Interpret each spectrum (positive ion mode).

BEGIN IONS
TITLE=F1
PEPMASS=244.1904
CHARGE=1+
57.070 11 C4H9+
71.086 14 C5H11+
72.044 11 C3H6NO+
81.070 15 C6H9+
83.085 11 C6H11+
90.055 100 C3H8NO2+
95.085 15 C7H11+
97.101 14 C7H13+
125.096 12 C8H13O+
155.143 17 C10H19O+
189.112 11
189.164 10
198.221 11
226.180 41 C13H24NO2+
END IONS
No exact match. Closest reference: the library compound, CCCCCCCCCCCCCC(=O)NCCC(=O)O ([M+H]+ 300.2533), shifted by -56.0626 (-C4H8). Likely C13H25NO3, observed as [M+H]+. Treat the relationship as a lead only. RT 313 s.

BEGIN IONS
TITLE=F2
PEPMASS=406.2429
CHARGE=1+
81.070 14 C6H9+
95.085 14 C7H11+
101.060 64 C5H9O2+
111.044 96 C6H7O2+
121.040 56
129.054 100 C6H9O3+
135.117 37 C10H15+
147.065 86 C6H11O4+
153.127 63 C10H17O+
171.138 81 C10H19O2+
281.175 36 C16H25O4+
299.185 69 C16H27O5+
317.195 33 C16H29O6+
389.243 50
END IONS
C19H36NO8+; most likely C19H32O8 as [M+NH4]+. No structure assigned. RT 325 s.

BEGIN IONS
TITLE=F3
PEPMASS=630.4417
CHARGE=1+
57.034 3
59.049 83 C3H7O+
97.101 4
100.076 3
103.075 13 C5H11O2+
117.091 14 C6H13O2+
125.096 6 C8H13O+
131.070 100 C6H11O3+
132.074 3
163.112 4
175.133 6 C9H19O3+
189.112 12 C9H17O4+
227.127 8 C12H19O4+
247.153 3
END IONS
C30H64NO12+; most likely C30H60O12 as [M+NH4]+. No structure assigned. RT 332 s.
Structure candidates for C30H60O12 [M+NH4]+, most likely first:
CC(O)COC(C)COC(C)COC(C)COC(C)COC(C)COC(C)COC(C)COC(C)COC(C)C(=O)O (in silico), p=0.11
CC(O)COC(C)COC(C)COC(C)COC(C)COC(C)COC(C)COC(C)COC(C)COCCC(=O)O, p=0.04
something else, p=0.85

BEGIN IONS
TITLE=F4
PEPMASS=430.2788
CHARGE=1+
69.070 44 C5H9+
76.039 49 C2H6NO2+
81.070 63 C6H9+
83.085 73 C6H11+
95.086 64 C7H11+
109.101 42 C8H13+
111.044 42 C6H7O2+
111.080 43 C7H11O+
125.096 44 C8H13O+
175.097 100 C8H15O4+
207.101 44 C12H15O3+
355.248 48 C20H35O5+
377.232 41 C22H33O5+
412.268 64 C22H38NO6+
END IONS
C22H40NO7+; most likely C22H39NO7 as [M+H]+. No structure assigned. RT 333 s.

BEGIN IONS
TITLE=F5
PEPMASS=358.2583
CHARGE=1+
69.070 22 C5H9+
83.085 22 C6H11+
87.044 30 C4H7O2+
95.085 28 C7H11+
97.101 20 C7H13+
100.076 21 C5H10NO+
109.101 20 C8H13+
111.044 19 C6H7O2+
115.039 40 C5H7O3+
128.071 45 C6H10NO2+
191.179 30 C14H23+
209.190 34 C14H25O+
226.216 100 C14H28NO+
340.248 29 C19H34NO4+
END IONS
C19H36NO5+; most likely C19H35NO5 as [M+H]+. No structure assigned. RT 335 s.

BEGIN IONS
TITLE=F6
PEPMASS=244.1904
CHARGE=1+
57.070 33 C4H9+
69.070 18 C5H9+
71.086 25 C5H11+
76.039 100 C2H6NO2+
81.070 18 C6H9+
83.085 15 C6H11+
85.101 21 C6H13+
95.085 37 C7H11+
97.101 18 C7H13+
109.101 15 C8H13+
125.096 15
135.117 19
169.159 17 C11H21O+
226.180 18
END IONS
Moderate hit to N-Undecanoylglycine, CCCCCCCCCCC(=O)NCC(=O)O; C13H25NO3 as [M+H]+. The formula is firmer than the structure. Chain, branch and double-bond positions are not determined. RT 336 s.

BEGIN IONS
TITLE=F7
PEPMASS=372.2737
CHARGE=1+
69.070 33 C5H9+
81.070 43 C6H9+
83.085 61 C6H11+
95.085 45 C7H11+
97.101 37 C7H13+
109.101 32 C8H13+
111.080 33 C7H11O+
139.075 34 C8H11O2+
156.102 64 C8H14NO2+
163.148 27 C12H19+
170.117 35 C9H16NO2+
175.096 46 C8H15O4+
184.133 33 C10H18NO2+
354.264 100 C20H36NO4+
END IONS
C20H38NO5+; most likely C20H37NO5 as [M+H]+. No structure assigned. Likely class: Fatty Acyls. RT 338 s.

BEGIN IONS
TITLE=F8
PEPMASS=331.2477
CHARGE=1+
69.070 38 C5H9+
81.070 38 C6H9+
83.085 53 C6H11+
87.044 27
95.085 42 C7H11+
97.101 30 C7H13+
101.060 100 C5H9O2+
109.101 26 C8H13+
121.101 25 C9H13+
125.096 24 C8H13O+
135.117 41 C10H15+
149.060 25
149.132 24 C11H17+
295.227 33 C18H31O3+
END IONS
Level 3: related to FA 18:2;O, with +H2O2 (+34.0055 Da). So [M+H]+ of C18H34O5. The link is tentative. RT 344 s.

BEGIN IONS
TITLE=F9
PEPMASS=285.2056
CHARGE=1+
67.054 23 C5H7+
69.070 20 C5H9+
81.070 31 C6H9+
83.085 21 C6H11+
93.070 22 C7H9+
95.085 30 C7H11+
97.101 22 C7H13+
121.101 35 C9H13+
133.101 19 C10H13+
147.117 33 C11H15+
203.179 37 C15H23+
221.190 39 C15H25O+
249.185 82 C16H25O2+
285.206 100 precursor
END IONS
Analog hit: Nephromopsic acid | CCCCCCCCCCCCCC1OC(=O)C(C)C1C(=O)O | [M+H]+ | delta -42.0470 | -C3H6. Ion C16H29O4+, neutral C16H28O4. The scaffold is a hypothesis. RT 347 s.

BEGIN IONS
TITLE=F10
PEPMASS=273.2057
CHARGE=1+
57.070 36 C4H9+
69.070 40 C5H9+
81.070 44 C6H9+
83.085 34 C6H11+
95.085 55 C7H11+
97.065 25 C6H9O+
97.101 33 C7H13+
107.085 25 C8H11+
109.101 43 C8H13+
121.101 38 C9H13+
135.117 41 C10H15+
191.179 50 C14H23+
209.190 35 C14H25O+
273.207 100 precursor
END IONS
Level 4: C15H28O4 | [M+H]+. RT 348 s.

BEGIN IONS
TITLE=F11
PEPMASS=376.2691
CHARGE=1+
69.070 20 C5H9+
83.085 44 C6H11+
95.085 27 C7H11+
97.101 28 C7H13+
107.085 23 C8H11+
111.080 24 C7H11O+
121.101 20 C9H13+
125.096 54 C8H13O+
135.117 58 C10H15+
153.127 22 C10H17O+
175.096 59 C8H15O4+
189.112 100 C9H17O4+
191.179 21 C14H23+
341.232 47 C19H33O5+
END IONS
C19H38NO6+; most likely C19H34O6 as [M+NH4]+. No structure assigned. RT 351 s.

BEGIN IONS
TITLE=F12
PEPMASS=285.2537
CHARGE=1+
57.070 10 C4H9+
62.060 19 C2H8NO+
67.054 12 C5H7+
81.070 11 C6H9+
85.076 100 C4H9N2+
86.060 75 C4H8NO+
95.085 15 C7H11+
103.087 69 C4H11N2O+
109.101 9 C8H13+
113.060 8 C6H9O2+
240.232 44 C15H30NO+
244.227 12 C14H30NO2+
249.185 10
285.254 21 precursor
END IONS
C16H33N2O2+; most likely C16H32N2O2 as [M+H]+. No structure assigned. RT 351 s.
Structure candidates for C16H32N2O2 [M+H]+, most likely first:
N-(4-amino-4-oxobutyl)dodecanamide, CCCCCCCCCCCC(=O)NCCCC(N)=O, p=0.16
CCCCCCCCCCCC(=O)NCCCNC=O (in silico), p=0.04
something else, p=0.80

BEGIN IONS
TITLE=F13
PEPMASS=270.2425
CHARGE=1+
57.070 62 C4H9+
69.070 67 C5H9+
71.086 37 C5H11+
81.070 71 C6H9+
83.085 54 C6H11+
85.065 54 C5H9O+
95.085 100 C7H11+
97.101 61 C7H13+
109.101 56 C8H13+
111.117 35 C8H15+
121.101 32 C9H13+
123.117 37 C9H15+
217.195 34 C16H25+
270.242 46 precursor
END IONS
The ion is C16H32NO2+. RT 354 s.

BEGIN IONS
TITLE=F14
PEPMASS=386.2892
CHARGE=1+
69.070 39 C5H9+
81.070 54 C6H9+
83.085 57 C6H11+
95.085 100 C7H11+
97.101 73 C7H13+
107.085 40 C8H11+
109.101 42 C8H13+
125.096 71 C8H13O+
163.148 33 C12H19+
170.117 99 C9H16NO2+
189.112 60 C9H17O4+
226.180 36 C13H24NO2+
240.232 48 C15H30NO+
368.279 90 C21H38NO4+
END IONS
C21H40NO5+; most likely C21H39NO5 as [M+H]+. No structure assigned. RT 355 s.

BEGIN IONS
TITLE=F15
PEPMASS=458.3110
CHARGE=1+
69.070 22 C5H9+
72.081 29 C4H10N+
81.070 23 C6H9+
86.096 100 C5H12N+
95.085 27 C7H11+
101.060 25 C5H9O2+
111.044 30 C6H7O2+
119.085 30 C9H11+
129.054 22 C6H9O3+
196.133 29 C11H18NO2+
214.143 29 C11H20NO3+
394.295 32 C23H40NO4+
405.263 24 C24H37O5+
412.306 38 C23H42NO5+
END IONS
C24H44NO7+; most likely C24H43NO7 as [M+H]+. No structure assigned. RT 356 s.

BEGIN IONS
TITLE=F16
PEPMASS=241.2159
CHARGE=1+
57.070 84 C4H9+
69.070 100 C5H9+
71.085 68 C5H11+
81.070 69 C6H9+
83.085 95 C6H11+
95.085 74 C7H11+
97.101 54 C7H13+
107.085 54 C8H11+
109.101 51 C8H13+
121.101 68 C9H13+
135.117 67
149.132 50
200.201 85
205.195 75 C15H25+
END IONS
The ion is C15H29O2+. RT 357 s.

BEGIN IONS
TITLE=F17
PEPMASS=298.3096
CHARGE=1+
57.070 18 C4H9+
71.086 12 C5H11+
76.039 35
81.070 11 C6H9+
83.085 10 C6H11+
95.085 20 C7H11+
99.092 46
100.076 26 C5H10NO+
109.101 16 C8H13+
117.102 10
239.237 92 C16H31O+
240.232 21 C15H30NO+
280.227 14
298.310 100 precursor
END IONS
The ion is C19H40NO+. RT 358 s.
Structure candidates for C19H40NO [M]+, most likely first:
trimethyl(5-oxohexadecyl)azanium, CCCCCCCCCCCC(=O)CCCC[N+](C)(C)C, p=0.32
something else, p=0.68

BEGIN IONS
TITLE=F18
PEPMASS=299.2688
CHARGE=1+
57.070 5 C4H9+
71.086 3
76.039 8 C2H6NO2+
95.085 4
99.092 100 C5H11N2+
100.076 55 C5H10NO+
117.102 24 C5H13N2O+
239.237 4
240.232 41 C15H30NO+
241.235 4
254.248 5 C16H32NO+
271.274 21 C16H35N2O+
281.258 3
299.269 14 precursor
END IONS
C17H35N2O2+; most likely C17H34N2O2 as [M+H]+. No structure assigned. RT 360 s.
Structure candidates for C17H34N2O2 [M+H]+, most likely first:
CCCCCCCCCCCC(=O)NCCCN(C)C=O (in silico), p=0.08
CCCCCCCCCCCC(=O)NCCCCNC=O (in silico), p=0.03
something else, p=0.89

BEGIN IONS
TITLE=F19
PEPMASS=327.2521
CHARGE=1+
55.054 35 C4H7+
69.070 60 C5H9+
81.070 73 C6H9+
83.085 73 C6H11+
95.085 100 C7H11+
97.101 54 C7H13+
101.060 58 C5H9O2+
109.101 65 C8H13+
111.044 64 C6H7O2+
123.117 33 C9H15+
129.054 46 C6H9O3+
135.117 34 C10H15+
271.227 48 C16H31O3+
327.253 81 precursor
END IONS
The ion is C19H35O4+. RT 361 s.

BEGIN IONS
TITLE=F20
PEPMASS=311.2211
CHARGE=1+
67.054 100 C5H7+
69.070 37 C5H9+
81.070 74 C6H9+
83.085 62 C6H11+
85.065 44 C5H9O+
95.085 79 C7H11+
97.101 34 C7H13+
107.085 34 C8H11+
109.101 53 C8H13+
113.060 100 C6H9O2+
163.148 72 C12H19+
181.158 51
275.201 33 C18H27O2+
293.211 89 C18H29O3+
END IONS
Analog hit: FA 18:2;O | [M+H]+ | delta +13.9793 | +O -H2. Ion C18H31O4+, neutral C18H30O4. The link is tentative. RT 367 s.

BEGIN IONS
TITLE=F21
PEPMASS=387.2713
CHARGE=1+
55.055 2 C4H7+
69.070 3 C5H9+
81.070 4 C6H9+
83.086 4 C6H11+
93.070 3 C7H9+
95.085 4 C7H11+
97.101 4 C7H13+
107.085 2 C8H11+
109.101 3 C8H13+
121.101 2 C9H13+
125.096 3 C8H13O+
159.076 3
255.232 11 C16H31O2+
387.271 100 precursor
END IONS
C19H40NaO6+; most likely C19H40O6 as [M+Na]+. No structure assigned. Another ion of the same compound would help confirm this. RT 368 s.

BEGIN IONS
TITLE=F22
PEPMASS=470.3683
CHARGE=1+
57.070 16 C4H9+
69.070 6 C5H9+
70.065 22
71.086 35 C5H11+
85.101 23 C6H13+
89.060 100 C4H9O2+
116.071 6
133.086 52 C6H13O3+
177.112 18 C8H17O4+
198.113 6 C10H16NO3+
215.200 10 C13H27O2+
259.227 7
327.201 9 C14H31O8+
453.341 23 C23H49O8+
END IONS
The ion is C23H52NO8+. RT 368 s.

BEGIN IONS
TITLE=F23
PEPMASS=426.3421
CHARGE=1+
57.070 18 C4H9+
69.070 13 C5H9+
71.086 36 C5H11+
81.070 13 C6H9+
85.101 19 C6H13+
89.060 100 C4H9O2+
95.085 14 C7H11+
101.060 11 C5H9O2+
109.101 13 C8H13+
133.086 53 C6H13O3+
177.112 16 C8H17O4+
215.200 12 C13H27O2+
283.175 14 C12H27O7+
409.316 31 C21H45O7+
END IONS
C21H48NO7+; most likely C21H44O7 as [M+NH4]+. No structure assigned. RT 369 s.
Structure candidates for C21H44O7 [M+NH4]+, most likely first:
CCCCCCCCCOCCOCCOCCOCCOCCOCCO, p=0.30
something else, p=0.70

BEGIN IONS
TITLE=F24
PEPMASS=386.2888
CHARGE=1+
69.070 44 C5H9+
81.070 64 C6H9+
83.085 48 C6H11+
91.054 67 C7H7+
95.085 77 C7H11+
97.101 60 C7H13+
109.101 50 C8H13+
113.096 100 C7H13O+
114.055 38 C5H8NO2+
121.101 40 C9H13+
125.096 36 C8H13O+
203.179 59 C15H23+
221.190 50 C15H25O+
329.268 41 C19H37O4+
END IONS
Best ion formula, uncertain: C21H40NO5+. RT 381 s.

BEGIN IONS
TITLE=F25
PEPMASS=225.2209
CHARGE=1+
57.070 97 C4H9+
69.070 62 C5H9+
71.049 50 C4H7O+
71.086 78 C5H11+
81.070 75 C6H9+
83.085 50 C6H11+
85.065 100 C5H9O+
95.085 98 C7H11+
97.101 38 C7H13+
99.080 68 C6H11O+
109.101 66 C8H13+
123.117 47 C9H15+
161.969 50
225.221 47 precursor
END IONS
The ion is C15H29O+. RT 393 s.

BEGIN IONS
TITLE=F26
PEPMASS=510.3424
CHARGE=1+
57.070 35 C4H9+
76.039 28 C2H6NO2+
81.070 36 C6H9+
89.060 48
95.085 45 C7H11+
97.101 27 C7H13+
109.101 32 C8H13+
133.086 28
371.294 69 C25H39O2+
398.304 28 C26H40NO2+
399.288 27 C26H39O3+
456.311 56 C28H42NO4+
464.336 28 C27H46NO5+
474.321 100 C28H44NO5+
END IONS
C28H48NO7+; most likely C28H47NO7 as [M+H]+. No structure assigned. RT 394 s.

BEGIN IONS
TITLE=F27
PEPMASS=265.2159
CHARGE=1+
69.070 46 C5H9+
81.070 51 C6H9+
93.070 50 C7H9+
95.085 89 C7H11+
107.086 67 C8H11+
109.101 49 C8H13+
121.101 60 C9H13+
135.080 45 C9H11O+
135.117 34 C10H15+
149.132 29 C11H17+
153.091 49 C9H13O2+
167.107 40 C10H15O2+
205.195 38 C15H25+
265.216 100 precursor
END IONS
The ion is C17H29O2+. RT 397 s.

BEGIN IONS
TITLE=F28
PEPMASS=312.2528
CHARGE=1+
57.070 10 C4H9+
60.045 25 C2H6NO+
67.054 15 C5H7+
69.070 16 C5H9+
81.070 14 C6H9+
83.085 13 C6H11+
95.085 17 C7H11+
97.101 11 C7H13+
109.101 10 C8H13+
113.060 9 C6H9O2+
235.205 9 C16H27O+
252.232 21 C16H30NO+
270.243 49 C16H32NO2+
312.253 100 precursor
END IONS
The ion is C18H34NO3+. RT 403 s.

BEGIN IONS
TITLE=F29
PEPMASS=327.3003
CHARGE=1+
57.070 9 C4H9+
71.086 9 C5H11+
76.039 55 C2H6NO2+
81.070 8 C6H9+
95.085 12 C7H11+
99.092 100 C5H11N2+
100.076 53 C5H10NO+
109.101 7 C8H13+
117.102 23 C5H13N2O+
211.205 8 C14H27O+
268.263 38 C17H34NO+
286.237 8
299.305 21 C18H39N2O+
327.300 15 precursor
END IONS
C19H39N2O2+; most likely C19H38N2O2 as [M+H]+. No structure assigned. RT 406 s.

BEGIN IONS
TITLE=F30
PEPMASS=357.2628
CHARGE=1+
57.070 62 C4H9+
67.054 50 C5H7+
69.070 41 C5H9+
81.070 61 C6H9+
83.085 61 C6H11+
85.101 39 C6H13+
95.085 86 C7H11+
97.101 46 C7H13+
101.060 41 C5H9O2+
109.101 68 C8H13+
111.044 45 C6H7O2+
113.096 53 C7H13O+
134.045 40
211.205 100 C14H27O+
END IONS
The ion is C20H37O5+. Another ion of the same compound would help confirm this. RT 409 s.

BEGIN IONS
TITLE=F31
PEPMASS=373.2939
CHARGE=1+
55.054 21 C4H7+
57.070 16 C4H9+
69.070 24 C5H9+
81.070 17 C6H9+
83.085 26 C6H11+
95.085 18 C7H11+
97.101 29 C7H13+
101.060 100 C5H9O2+
111.044 45 C6H7O2+
111.117 14 C8H15+
129.054 52 C6H9O3+
147.065 42 C6H11O4+
211.205 19 C14H27O+
337.273 33 C21H37O3+
END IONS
C21H41O5+; most likely C21H40O5 as [M+H]+. No structure assigned. RT 411 s.

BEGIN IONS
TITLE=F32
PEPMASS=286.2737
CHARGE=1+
57.070 27 C4H9+
58.065 11 C3H8N+
62.060 100 C2H8NO+
69.070 12 C5H9+
71.086 21 C5H11+
76.076 16 C3H10NO+
81.070 20 C6H9+
83.085 11 C6H11+
85.101 10 C6H13+
95.085 20 C7H11+
109.101 13 C8H13+
113.060 73 C6H9O2+
269.247 13 C17H33O2+
286.274 28 precursor
END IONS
NAE 15:0, C17H35NO2, [M+H]+; N-acylethanolamine by its class-specific fragments. Branching and the place of the chain on the backbone are not determined. RT 423 s.

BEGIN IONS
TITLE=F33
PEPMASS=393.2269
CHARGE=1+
57.070 19 C4H9+
69.070 7 C5H9+
71.086 24 C5H11+
81.070 3
85.101 4 C6H13+
89.060 9
95.085 3
115.075 11 C6H11O2+
133.086 5
149.023 100 C8H5O3+
150.027 10
167.034 7 C8H7O4+
227.200 3
377.326 3
END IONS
C22H33O6+; most likely C22H32O6 as [M+H]+. No structure assigned. RT 425 s.

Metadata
Source given for the study: built environment
Instrument: Q Exactive
This injection: extract: 50% ethanol; method: C18 positive ESI Q Exactive Plus; surface location: stair_handrail; material: metal surface swab; setting: research building
Title: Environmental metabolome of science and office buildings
